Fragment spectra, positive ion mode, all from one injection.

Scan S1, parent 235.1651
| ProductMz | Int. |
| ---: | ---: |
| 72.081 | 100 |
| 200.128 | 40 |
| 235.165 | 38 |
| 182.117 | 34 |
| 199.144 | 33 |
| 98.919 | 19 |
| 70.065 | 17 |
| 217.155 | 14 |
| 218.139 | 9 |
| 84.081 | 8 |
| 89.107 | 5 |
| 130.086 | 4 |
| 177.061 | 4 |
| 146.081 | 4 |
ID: Ion C10H23N2O4+, likely [M+H]+ of C10H22N2O4; structure open. Likely class: Organooxygen compounds. tR 0.2 min.
Chance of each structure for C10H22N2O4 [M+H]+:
  CC(O)C(O)C(O)C(=O)CNCCCCN (in silico): 6%
  CC1OC(O)C(NCCCCN)C(O)C1O (in silico): 6%
  CC1OC(NCCCCN)C(O)C(O)C1O (in silico): 3%
  not listed: 85%
Peak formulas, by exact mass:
  70.065 = C4H8N+
  72.081 = C4H10N+
  84.081 = C5H10N+
  89.107 = C4H13N2+
  130.086 = C6H12NO2+
  182.117 = C10H16NO2+
  199.144 = C10H19N2O2+
  200.128 = C10H18NO3+
  217.155 = C10H21N2O3+
  218.139 = C10H20NO4+
  235.165 = C10H23N2O4+ precursor

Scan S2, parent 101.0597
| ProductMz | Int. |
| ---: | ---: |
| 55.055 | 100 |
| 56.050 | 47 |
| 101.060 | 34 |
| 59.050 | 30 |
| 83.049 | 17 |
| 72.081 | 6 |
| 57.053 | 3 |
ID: Ion C5H9O2+, likely [M+H]+ of C5H8O2; structure open. tR 0.3 min.
Chance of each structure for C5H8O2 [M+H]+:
  5-valerolactone, O=C1CCCCO1: 25%
  4-pentenoic acid, C=CCCC(=O)O: 5%
  Gamma-Valerolactone, CC1CCC(=O)O1: 5%
  Glutaraldehyde, O=CCCCC=O: 3%
  not listed: 62%
Peak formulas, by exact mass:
  55.055 = C4H7+
  59.050 = C3H7O+
  83.049 = C5H7O+
  101.060 = C5H9O2+ precursor

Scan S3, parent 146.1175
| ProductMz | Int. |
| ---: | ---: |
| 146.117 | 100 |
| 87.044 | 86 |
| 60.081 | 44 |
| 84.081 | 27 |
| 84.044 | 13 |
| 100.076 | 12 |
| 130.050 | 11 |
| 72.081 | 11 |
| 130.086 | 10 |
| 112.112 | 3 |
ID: Composition C7H16NO2+; not identified further. tR 0.3 min.
Peak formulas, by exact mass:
  60.081 = C3H10N+
  72.081 = C4H10N+
  84.044 = C4H6NO+
  84.081 = C5H10N+
  87.044 = C4H7O2+
  100.076 = C5H10NO+
  130.086 = C6H12NO2+
  146.117 = C7H16NO2+ precursor

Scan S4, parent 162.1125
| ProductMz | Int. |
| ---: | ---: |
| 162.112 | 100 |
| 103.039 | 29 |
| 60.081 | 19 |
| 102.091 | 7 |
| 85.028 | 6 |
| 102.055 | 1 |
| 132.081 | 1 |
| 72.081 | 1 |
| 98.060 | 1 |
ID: Composition C7H16NO3+; not identified further. tR 0.3 min.
Peak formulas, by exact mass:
  60.081 = C3H10N+
  85.028 = C4H5O2+
  102.055 = C4H8NO2+
  102.091 = C5H12NO+
  103.039 = C4H7O3+
  162.112 = C7H16NO3+ precursor

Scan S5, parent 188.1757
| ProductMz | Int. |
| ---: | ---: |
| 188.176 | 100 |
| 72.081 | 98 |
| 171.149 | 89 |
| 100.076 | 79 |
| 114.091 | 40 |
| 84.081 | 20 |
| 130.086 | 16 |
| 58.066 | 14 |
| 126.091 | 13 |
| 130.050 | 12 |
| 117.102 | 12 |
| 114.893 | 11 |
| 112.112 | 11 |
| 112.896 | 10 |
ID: N1-Acetylspermidine, C9H21N3O, [M+H]+, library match (level 2). SMILES CC(=O)NCCCNCCCCN. Compound class: Carboximidic acids and derivatives. tR 0.3 min.
Peak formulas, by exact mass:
  58.066 = C3H8N+
  72.081 = C4H10N+
  84.081 = C5H10N+
  100.076 = C5H10NO+
  112.112 = C7H14N+
  114.091 = C6H12NO+
  117.102 = C5H13N2O+
  171.149 = C9H19N2O+
  188.176 = C9H22N3O+ precursor

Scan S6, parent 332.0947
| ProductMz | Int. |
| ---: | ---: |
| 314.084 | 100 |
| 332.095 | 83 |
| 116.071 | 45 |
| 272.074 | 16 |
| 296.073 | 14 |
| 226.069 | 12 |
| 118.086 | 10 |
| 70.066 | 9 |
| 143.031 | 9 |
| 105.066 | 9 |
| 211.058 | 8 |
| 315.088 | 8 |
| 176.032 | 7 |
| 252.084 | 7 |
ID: Level 3: C11H19NO9 | [M+Na]+ | N-acetylneuraminate or isomer | O1C(C(O)C(O)CO)C(N=C(C)O)C(O)CC1(O)C(=O)O. Belongs to Organooxygen compounds. tR 0.3 min.
Peak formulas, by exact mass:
  143.031 = C4H8NaO4+
  211.058 = C8H12NaO5+
  226.069 = C8H13NNaO5+
  252.084 = C10H15NNaO5+
  272.074 = C9H15NNaO7+
  314.084 = C11H17NNaO8+
  332.095 = C11H19NNaO9+ precursor

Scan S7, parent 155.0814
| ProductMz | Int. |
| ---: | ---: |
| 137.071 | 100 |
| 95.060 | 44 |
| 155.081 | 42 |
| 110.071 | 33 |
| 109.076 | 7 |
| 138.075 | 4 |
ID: Ion C7H11N2O2+, likely [M+H]+ of C7H10N2O2; structure open. tR 0.3 min.
Chance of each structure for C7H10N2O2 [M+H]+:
  3-(1-methylimidazol-4-yl)propanoic acid, Cn1cnc(CCC(=O)O)c1: 13%
  not listed: 87%
Peak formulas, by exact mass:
  95.060 = C5H7N2+
  109.076 = C6H9N2+
  137.071 = C7H9N2O+
  155.081 = C7H11N2O2+ precursor

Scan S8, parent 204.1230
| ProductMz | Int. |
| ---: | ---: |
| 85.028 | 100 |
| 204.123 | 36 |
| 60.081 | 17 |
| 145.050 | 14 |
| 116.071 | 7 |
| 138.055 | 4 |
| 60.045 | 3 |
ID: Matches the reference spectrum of Acetylcarnitine. Formula C9H18NO4, ion [M]+, structure CC(=O)OC(CC(=O)O)C[N+](C)(C)C. Class: Lipids and lipid-like molecules / Fatty Acyls. tR 0.3 min.
Peak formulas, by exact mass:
  60.081 = C3H10N+ protonated trimethylamine
  85.028 = C4H5O2+ acylcarnitine marker
  145.050 = C6H9O4+
  204.123 = C9H18NO4+ precursor

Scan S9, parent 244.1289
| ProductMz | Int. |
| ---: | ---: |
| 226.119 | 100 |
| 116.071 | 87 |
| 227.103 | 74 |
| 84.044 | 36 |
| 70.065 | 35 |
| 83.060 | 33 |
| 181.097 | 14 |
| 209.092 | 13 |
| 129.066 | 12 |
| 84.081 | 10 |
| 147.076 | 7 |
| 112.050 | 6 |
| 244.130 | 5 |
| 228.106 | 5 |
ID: Composition C10H18N3O4+; not identified further. Likely class: Carboxylic acids and derivatives. tR 0.3 min.
Peak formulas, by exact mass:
  70.065 = C4H8N+
  83.060 = C4H7N2+
  84.044 = C4H6NO+
  84.081 = C5H10N+
  112.050 = C4H6N3O+
  116.071 = C5H10NO2+
  129.066 = C5H9N2O2+
  147.076 = C5H11N2O3+
  181.097 = C9H13N2O2+
  209.092 = C10H13N2O3+
  226.119 = C10H16N3O3+
  227.103 = C10H15N2O4+
  244.130 = C10H18N3O4+ precursor

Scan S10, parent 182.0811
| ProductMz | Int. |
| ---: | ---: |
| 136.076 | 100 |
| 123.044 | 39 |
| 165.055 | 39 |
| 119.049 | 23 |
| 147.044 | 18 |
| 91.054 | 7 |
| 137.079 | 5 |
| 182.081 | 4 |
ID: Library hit: Tyrosine; C9H11NO3; [M+H]+; NC(Cc1ccc(O)cc1)C(=O)O. Compound class: Organic acids and derivatives / Carboxylic acids and derivatives. tR 0.4 min.
Peak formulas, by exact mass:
  91.054 = C7H7+
  119.049 = C8H7O+
  123.044 = C7H7O2+
  136.076 = C8H10NO+
  147.044 = C9H7O2+
  165.055 = C9H9O3+
  182.081 = C9H12NO3+ precursor

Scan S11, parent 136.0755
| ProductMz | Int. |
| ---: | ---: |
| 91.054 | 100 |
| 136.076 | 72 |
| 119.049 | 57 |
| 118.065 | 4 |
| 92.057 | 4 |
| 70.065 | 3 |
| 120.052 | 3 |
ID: Composition C8H10NO+; not identified further. Possibly formed in the source. tR 0.4 min.
Peak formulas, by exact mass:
  91.054 = C7H7+
  118.065 = C8H8N+
  119.049 = C8H7O+
  136.076 = C8H10NO+ precursor

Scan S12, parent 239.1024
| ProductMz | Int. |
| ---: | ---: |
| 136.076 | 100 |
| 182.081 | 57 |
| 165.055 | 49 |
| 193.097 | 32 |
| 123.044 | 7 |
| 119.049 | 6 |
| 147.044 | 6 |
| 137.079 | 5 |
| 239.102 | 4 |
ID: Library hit: Gly-Tyr; C11H14N2O4; [M+H]+; NCC(=O)NC(Cc1ccc(O)cc1)C(=O)O. Compound class: Carboxylic acids and derivatives. tR 0.4 min.
Peak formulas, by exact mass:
  119.049 = C8H7O+
  123.044 = C7H7O2+
  136.076 = C8H10NO+ tyrosine immonium
  147.044 = C9H7O2+
  165.055 = C9H9O3+
  182.081 = C9H12NO3+
  193.097 = C10H13N2O2+
  239.102 = C11H15N2O4+ precursor

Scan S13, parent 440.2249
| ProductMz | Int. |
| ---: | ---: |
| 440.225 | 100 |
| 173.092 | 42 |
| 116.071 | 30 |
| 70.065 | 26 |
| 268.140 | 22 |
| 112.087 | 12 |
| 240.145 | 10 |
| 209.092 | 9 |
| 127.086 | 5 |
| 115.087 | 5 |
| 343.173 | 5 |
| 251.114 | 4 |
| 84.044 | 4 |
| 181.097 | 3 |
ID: Ion C18H30N7O6+, likely [M+H]+ of C18H29N7O6; structure open. Likely class: Polypeptides. tR 0.4 min.
Chance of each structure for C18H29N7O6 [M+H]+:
  N=C(N)NCCCC(NC(=O)C1CCC(=O)N1)C(=O)NCC(=O)N1CCCC1C(=O)O (in silico): 21%
  not listed: 79%
Peak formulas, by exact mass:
  70.065 = C4H8N+
  84.044 = C4H6NO+
  112.087 = C5H10N3+
  115.087 = C5H11N2O+
  116.071 = C5H10NO2+
  127.086 = C6H11N2O+
  173.092 = C7H13N2O3+
  181.097 = C9H13N2O2+
  209.092 = C10H13N2O3+
  240.145 = C10H18N5O2+
  251.114 = C11H15N4O3+
  268.140 = C11H18N5O3+
  343.173 = C13H23N6O5+
  440.225 = C18H30N7O6+ precursor

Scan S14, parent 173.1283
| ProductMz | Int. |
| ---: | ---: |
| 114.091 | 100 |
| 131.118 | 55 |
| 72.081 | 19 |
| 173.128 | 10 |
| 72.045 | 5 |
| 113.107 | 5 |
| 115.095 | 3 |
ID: Level 2: N-(4-acetamidobutyl)acetamide | C8H16N2O2 | [M+H]+ | CC(=O)NCCCCNC(C)=O. (Carboxylic acids and derivatives). tR 0.5 min.
Peak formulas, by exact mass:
  72.045 = C3H6NO+
  72.081 = C4H10N+
  113.107 = C6H13N2+
  114.091 = C6H12NO+
  131.118 = C6H15N2O+
  173.128 = C8H17N2O2+ precursor

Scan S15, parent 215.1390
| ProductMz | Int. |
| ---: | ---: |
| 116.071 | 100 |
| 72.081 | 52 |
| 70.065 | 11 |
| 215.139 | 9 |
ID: Valylproline, C10H18N2O3, [M+H]+, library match (level 2). SMILES CC(C)C(N)C(=O)N1CCCC1C(=O)O. (Carboxylic acids and derivatives). tR 0.5 min.
Peak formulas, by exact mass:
  70.065 = C4H8N+ pyrrolinium (proline/pyrrolidine immonium)
  72.081 = C4H10N+ valine immonium
  116.071 = C5H10NO2+
  215.139 = C10H19N2O3+ precursor

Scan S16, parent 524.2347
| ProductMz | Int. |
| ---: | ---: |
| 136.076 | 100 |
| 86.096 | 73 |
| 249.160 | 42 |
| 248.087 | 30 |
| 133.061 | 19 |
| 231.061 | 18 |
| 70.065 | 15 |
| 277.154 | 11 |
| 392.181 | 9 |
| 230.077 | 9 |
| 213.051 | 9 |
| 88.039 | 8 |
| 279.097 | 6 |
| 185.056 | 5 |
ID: Ion C23H34N5O9+, likely [M+H]+ of C23H33N5O9; structure open. Likely class: Polypeptides. tR 0.6 min.
Peak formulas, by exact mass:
  70.065 = C4H8N+
  86.096 = C5H12N+
  88.039 = C3H6NO2+
  133.061 = C4H9N2O3+
  136.076 = C8H10NO+
  185.056 = C7H9N2O4+
  213.051 = C8H9N2O5+
  230.077 = C8H12N3O5+
  231.061 = C8H11N2O6+
  248.087 = C8H14N3O6+
  249.160 = C14H21N2O2+
  277.154 = C15H21N2O3+
  279.097 = C13H15N2O5+
  392.181 = C19H26N3O6+

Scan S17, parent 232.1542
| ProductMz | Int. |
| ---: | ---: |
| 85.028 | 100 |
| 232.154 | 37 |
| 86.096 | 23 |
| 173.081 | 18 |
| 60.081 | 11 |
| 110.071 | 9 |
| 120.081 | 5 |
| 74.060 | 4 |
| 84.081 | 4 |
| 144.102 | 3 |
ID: Lipid: CAR 4:0 (C11H21NO4, [M+H]+). tR 0.6 min.
Peak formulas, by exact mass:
  60.081 = C3H10N+
  74.060 = C3H8NO+
  85.028 = C4H5O2+
  86.096 = C5H12N+
  120.081 = C8H10N+
  173.081 = C8H13O4+
  232.154 = C11H22NO4+ precursor

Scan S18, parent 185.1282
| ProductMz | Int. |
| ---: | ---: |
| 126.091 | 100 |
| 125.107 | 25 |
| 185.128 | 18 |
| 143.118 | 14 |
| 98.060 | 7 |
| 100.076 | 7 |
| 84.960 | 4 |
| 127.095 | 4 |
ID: Composition C9H17N2O2+; not identified further. tR 0.6 min.
Peak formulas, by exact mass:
  98.060 = C5H8NO+
  100.076 = C5H10NO+
  125.107 = C7H13N2+
  126.091 = C7H12NO+
  143.118 = C7H15N2O+
  185.128 = C9H17N2O2+ precursor

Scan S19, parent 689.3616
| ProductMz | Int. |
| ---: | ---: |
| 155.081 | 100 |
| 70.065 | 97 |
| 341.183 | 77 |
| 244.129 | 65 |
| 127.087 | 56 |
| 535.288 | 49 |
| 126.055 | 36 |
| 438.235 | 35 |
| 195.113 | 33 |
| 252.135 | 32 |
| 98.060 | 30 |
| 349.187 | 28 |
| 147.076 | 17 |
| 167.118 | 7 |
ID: Ion C32H49N8O9+, likely [M+H]+ of C32H48N8O9; structure open. Likely class: Polypeptides. tR 0.7 min.
Chance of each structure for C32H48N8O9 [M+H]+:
  NCC(=O)N1CCCC1C(=O)N1CCCC1C(=O)N1CCCC1C(=O)N1CCCC1C(=O)N1CCCC1C(=O)NC(CCC(N)=O)C(=O)O (in silico): 22%
  not listed: 78%
Peak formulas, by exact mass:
  70.065 = C4H8N+
  98.060 = C5H8NO+
  126.055 = C6H8NO2+
  127.087 = C6H11N2O+
  147.076 = C5H11N2O3+
  155.081 = C7H11N2O2+
  167.118 = C9H15N2O+
  195.113 = C10H15N2O2+
  244.129 = C10H18N3O4+
  252.135 = C12H18N3O3+
  438.235 = C20H32N5O6+

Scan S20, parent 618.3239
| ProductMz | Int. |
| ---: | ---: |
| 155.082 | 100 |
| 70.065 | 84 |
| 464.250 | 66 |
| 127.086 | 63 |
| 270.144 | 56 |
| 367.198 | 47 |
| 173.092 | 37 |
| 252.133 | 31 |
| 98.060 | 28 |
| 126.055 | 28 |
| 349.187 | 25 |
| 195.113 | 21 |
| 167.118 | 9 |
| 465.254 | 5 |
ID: Ion C29H44N7O8+, likely [M+H]+ of C29H43N7O8; structure open. Likely class: Polypeptides. tR 0.7 min.
Chance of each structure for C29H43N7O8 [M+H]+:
  NCC(=O)N1CCCC1C(=O)N1CCCC1C(=O)N1CCCC1C(=O)N1CCCC1C(=O)N1CCCC1C(=O)NCC(=O)O (in silico): 20%
  not listed: 80%
Peak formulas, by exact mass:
  70.065 = C4H8N+
  98.060 = C5H8NO+
  126.055 = C6H8NO2+
  127.086 = C6H11N2O+
  155.082 = C7H11N2O2+
  167.118 = C9H15N2O+
  173.092 = C7H13N2O3+
  195.113 = C10H15N2O2+
  252.133 = C12H18N3O3+
  270.144 = C12H20N3O4+
  367.198 = C17H27N4O5+
  464.250 = C22H34N5O6+

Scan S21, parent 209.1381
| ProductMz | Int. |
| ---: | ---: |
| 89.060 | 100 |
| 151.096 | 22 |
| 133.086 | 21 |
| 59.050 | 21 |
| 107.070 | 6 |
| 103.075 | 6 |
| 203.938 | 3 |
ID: Composition C9H21O5+; not identified further. Likely class: Organooxygen compounds. tR 0.8 min.
Peak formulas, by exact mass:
  59.050 = C3H7O+
  89.060 = C4H9O2+
  103.075 = C5H11O2+
  107.070 = C4H11O3+
  133.086 = C6H13O3+
  151.096 = C6H15O4+

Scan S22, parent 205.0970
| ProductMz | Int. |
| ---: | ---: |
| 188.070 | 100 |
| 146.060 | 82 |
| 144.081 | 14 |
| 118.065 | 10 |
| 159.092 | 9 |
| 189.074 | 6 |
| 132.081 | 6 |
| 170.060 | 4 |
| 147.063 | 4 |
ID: Level 2: Tryptophan | C11H12N2O2 | [M+H]+ | NC(Cc1c[nH]c2ccccc12)C(=O)O The isomer O=C(O)CNCc1c[nH]c2ccccc12 fits about as well. Class: Organoheterocyclic compounds > Indoles and derivatives. tR 0.8 min.
Peak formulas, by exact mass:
  118.065 = C8H8N+
  132.081 = C9H10N+
  144.081 = C10H10N+
  146.060 = C9H8NO+
  159.092 = C10H11N2+
  170.060 = C11H8NO+
  188.070 = C11H10NO2+

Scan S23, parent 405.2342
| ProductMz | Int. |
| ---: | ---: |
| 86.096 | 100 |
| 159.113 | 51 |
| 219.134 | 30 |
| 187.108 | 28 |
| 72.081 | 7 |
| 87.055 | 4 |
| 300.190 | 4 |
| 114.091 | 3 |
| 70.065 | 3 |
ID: Ion C17H33N4O7+, likely [M+H]+ of C17H32N4O7; structure open. Likely class: Polypeptides. tR 0.8 min.
Chance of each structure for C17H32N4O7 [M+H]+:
  CC(C)CC(NC(=O)C(NC(=O)C(N)CO)C(C)C)C(=O)NC(CO)C(=O)O: 44%
  CCC(C)C(NC(=O)C(NC(=O)C(N)CO)C(C)C)C(=O)NC(CO)C(=O)O (in silico): 4%
  not listed: 52%
Peak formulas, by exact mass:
  72.081 = C4H10N+
  86.096 = C5H12N+
  159.113 = C7H15N2O2+
  187.108 = C8H15N2O3+
  219.134 = C9H19N2O4+

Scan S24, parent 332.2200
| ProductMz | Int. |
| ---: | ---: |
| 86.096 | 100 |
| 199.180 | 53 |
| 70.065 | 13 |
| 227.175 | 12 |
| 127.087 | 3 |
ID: Ion C15H30N3O5+, likely [M+H]+ of C15H29N3O5; structure open. Likely class: Polypeptides. tR 0.8 min.
Peak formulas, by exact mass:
  70.065 = C4H8N+
  86.096 = C5H12N+
  199.180 = C11H23N2O+
  227.175 = C12H23N2O2+

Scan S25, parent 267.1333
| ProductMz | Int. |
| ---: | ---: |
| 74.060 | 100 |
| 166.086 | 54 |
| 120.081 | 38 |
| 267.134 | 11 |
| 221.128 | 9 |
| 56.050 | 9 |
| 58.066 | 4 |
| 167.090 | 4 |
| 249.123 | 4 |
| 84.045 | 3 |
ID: H-Thr-Phe-OH, C13H18N2O4, [M+H]+, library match (level 2). SMILES C(C)(O)C(N)C(=O)NC(Cc1ccccc1)C(=O)O. Compound class: Organic acids and derivatives > Carboxylic acids and derivatives. tR 0.9 min.
Peak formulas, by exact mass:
  56.050 = C3H6N+
  58.066 = C3H8N+
  74.060 = C3H8NO+
  84.045 = C4H6NO+
  120.081 = C8H10N+ phenylalanine immonium
  166.086 = C9H12NO2+
  221.128 = C12H17N2O2+
  249.123 = C13H17N2O3+
  267.134 = C13H19N2O4+ precursor

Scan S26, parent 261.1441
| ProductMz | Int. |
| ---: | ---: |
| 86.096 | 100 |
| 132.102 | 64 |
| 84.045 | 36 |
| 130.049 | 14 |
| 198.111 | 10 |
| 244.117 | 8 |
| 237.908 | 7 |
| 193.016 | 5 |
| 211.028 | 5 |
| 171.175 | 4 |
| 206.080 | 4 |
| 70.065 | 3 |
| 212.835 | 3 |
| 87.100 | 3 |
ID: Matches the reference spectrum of gamma-Glutamylleucine. Formula C11H20N2O5, ion [M+H]+, structure C(C)(C)CC(NC(=O)CCC(N)C(=O)O)C(=O)O. Regioisomers cannot be ruled out by MS2. (Organic acids and derivatives / Carboxylic acids and derivatives). tR 0.9 min.
Peak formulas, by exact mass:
  84.045 = C4H6NO+
  86.096 = C5H12N+
  130.049 = C5H8NO3+
  132.102 = C6H14NO2+
  244.117 = C11H18NO5+

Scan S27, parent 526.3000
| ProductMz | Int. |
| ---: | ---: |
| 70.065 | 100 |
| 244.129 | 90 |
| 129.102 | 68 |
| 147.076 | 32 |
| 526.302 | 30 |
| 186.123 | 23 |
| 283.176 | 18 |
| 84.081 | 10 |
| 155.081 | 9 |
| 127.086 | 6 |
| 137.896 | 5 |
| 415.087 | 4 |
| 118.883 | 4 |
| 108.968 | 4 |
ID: Ion C23H40N7O7+, likely [M+H]+ of C23H39N7O7; structure open. Likely class: Polypeptides. tR 0.9 min.
Chance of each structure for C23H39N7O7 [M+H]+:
  NCCCCC(NC(=O)CNC(=O)C1CCCN1)C(=O)N1CCCC1C(=O)NC(CCC(N)=O)C(=O)O (in silico): 17%
  NCCCCC(NC(=O)C1CCCN1C(=O)CN)C(=O)N1CCCC1C(=O)NC(CCC(N)=O)C(=O)O (in silico): 3%
  not listed: 80%
Peak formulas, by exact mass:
  70.065 = C4H8N+
  84.081 = C5H10N+
  127.086 = C6H11N2O+
  129.102 = C6H13N2O+
  147.076 = C5H11N2O3+
  155.081 = C7H11N2O2+
  186.123 = C8H16N3O2+
  244.129 = C10H18N3O4+
  526.302 = C23H40N7O7+ precursor

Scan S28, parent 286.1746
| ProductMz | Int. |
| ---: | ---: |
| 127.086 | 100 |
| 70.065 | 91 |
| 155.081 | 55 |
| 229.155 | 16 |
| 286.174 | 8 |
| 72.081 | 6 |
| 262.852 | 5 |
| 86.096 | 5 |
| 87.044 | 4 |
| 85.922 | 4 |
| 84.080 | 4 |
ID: Ion C13H24N3O4+, likely [M+H]+ of C13H23N3O4; structure open. tR 1.2 min.
Chance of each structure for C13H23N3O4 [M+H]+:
  Gly-Pro-Ile, CCC(C)C(NC(=O)C1CCCN1C(=O)CN)C(=O)O: 16%
  Gly-Pro-Leu, CC(C)CC(NC(=O)C1CCCN1C(=O)CN)C(=O)O: 10%
  not listed: 74%
Peak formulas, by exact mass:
  70.065 = C4H8N+
  72.081 = C4H10N+
  86.096 = C5H12N+
  127.086 = C6H11N2O+
  155.081 = C7H11N2O2+
  229.155 = C11H21N2O3+
  286.174 = C13H24N3O4+ precursor

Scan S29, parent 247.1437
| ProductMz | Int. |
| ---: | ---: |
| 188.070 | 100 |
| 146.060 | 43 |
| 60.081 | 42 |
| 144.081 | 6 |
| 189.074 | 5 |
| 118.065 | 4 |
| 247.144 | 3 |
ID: C14H18N2O2, seen as [M+H]+. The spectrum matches Hypaphorine, [O-]C(=O)C(Cc1c[nH]c2ccccc12)[N+](C)(C)C (MSI level 2). (Organic acids and derivatives > Carboxylic acids and derivatives). tR 1.2 min.
Peak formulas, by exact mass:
  60.081 = C3H10N+ protonated trimethylamine
  118.065 = C8H8N+
  144.081 = C10H10N+
  146.060 = C9H8NO+
  188.070 = C11H10NO2+
  247.144 = C14H19N2O2+ precursor

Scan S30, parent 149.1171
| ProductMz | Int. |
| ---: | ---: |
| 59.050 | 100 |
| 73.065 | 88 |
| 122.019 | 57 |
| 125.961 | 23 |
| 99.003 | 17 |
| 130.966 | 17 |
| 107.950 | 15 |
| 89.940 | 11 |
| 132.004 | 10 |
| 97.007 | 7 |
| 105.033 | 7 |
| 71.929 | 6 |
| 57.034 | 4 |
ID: Ion C7H17O3+, likely [M+H]+ of C7H16O3; structure open. Likely class: Organooxygen compounds. tR 1.3 min.
Peak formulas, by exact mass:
  59.050 = C3H7O+
  73.065 = C4H9O+

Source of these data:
Species: Homo sapiens
Acquired on: Q Exactive
Preparation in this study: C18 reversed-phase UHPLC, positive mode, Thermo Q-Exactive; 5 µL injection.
Sample: time: waking; method: C18 reversed-phase, positive mode, Q Exactive
Study: SEED - - part 1 Jan 2018
Accession: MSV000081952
